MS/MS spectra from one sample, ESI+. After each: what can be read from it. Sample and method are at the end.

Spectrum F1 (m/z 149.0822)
67.029 : 100 = C3H3N2+
149.082 : 15 = C7H9N4+ precursor
108.068 : 10 = C6H8N2+•
107.060 : 10 = C6H7N2+
109.076 : 7 = C6H9N2+
122.071 : 5 = C6H8N3+
108.056 : 5 = C5H6N3+
66.034 : 4 = C4H4N+
68.033 : 3
105.070 : 3
140.082 : 3
110.071 : 3
81.045 : 2
68.050 : 2
110.084 : 2
Result: Composition C7H9N4+; not identified further. Confidence 1.00. RT = 8.2 min.
Candidates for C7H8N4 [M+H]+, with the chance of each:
  (2,6-dimethylpyrimidin-4-yl)cyanamide, Cc1cc(NC#N)nc(C)n1 (0.26)
  (4,6-Dimethylpyrimidin-2-yl)cyanamide, Cc1cc(C)nc(NC#N)n1 (0.12)
  5,7-dimethyl-[1,2,4]triazolo[1,5-a]pyrimidine, Cc1cc(C)n2ncnc2n1 (0.09)
  something else (0.53)

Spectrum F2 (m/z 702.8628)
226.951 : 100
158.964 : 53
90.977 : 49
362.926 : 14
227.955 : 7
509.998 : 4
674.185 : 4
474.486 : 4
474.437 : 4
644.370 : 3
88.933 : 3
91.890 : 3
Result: Unassigned. RT = 8.3 min

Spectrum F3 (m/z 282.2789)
282.279 : 100 = C18H36NO+ precursor
83.086 : 28 = C6H11+
240.268 : 25 = C16H34N+
69.070 : 21 = C5H9+
97.101 : 21 = C7H13+
60.045 : 20 = C2H6NO+
71.086 : 15 = C5H11+
184.889 : 14
111.117 : 13 = C8H15+
55.055 : 13 = C4H7+
90.977 : 11
57.070 : 10 = C4H9+
89.060 : 9
162.181 : 8
136.158 : 7
89.109 : 6
115.037 : 6
104.094 : 6
Result: Composition C18H36NO+; not identified further. Confidence 1.00. RT = 8.3 min

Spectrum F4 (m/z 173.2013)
100.112 : 100 = C6H14N+
128.144 : 57 = C8H18N+
101.116 : 9
173.201 : 9 = C10H25N2+ precursor
86.096 : 8 = C5H12N+
92.037 : 7
72.081 : 6 = C4H10N+
133.064 : 5
129.147 : 4
131.082 : 3
65.026 : 3
151.941 : 2
Result: Ion C10H25N2+, likely [M+H]+ of C10H24N2; structure open. Likely class: Organonitrogen compounds. Confidence 0.97. RT = 8.3 min.
Candidates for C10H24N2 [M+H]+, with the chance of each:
  1-N,1-N,3-N-triethylbutane-1,3-diamine, CCNC(C)CCN(CC)CC (0.14)
  something else (0.86)

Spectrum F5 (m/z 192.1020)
146.097 : 100 = C10H12N+
120.081 : 28 = C8H10N+
135.117 : 16
149.082 : 16
135.044 : 14 = C8H7O2+
147.100 : 13
192.102 : 11 = C11H14NO2+ precursor
110.072 : 10
105.070 : 9 = C8H9+
151.098 : 8
58.066 : 6 = C3H8N+
60.056 : 6
150.103 : 6
133.065 : 5 = C9H9O+
125.082 : 5
133.076 : 5
126.067 : 5
118.065 : 4 = C8H8N+
Result: Composition C11H14NO2+; not identified further. Confidence 0.98. RT = 8.3 min

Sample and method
Instrument: Q Exactive
Run type: blank
Dataset: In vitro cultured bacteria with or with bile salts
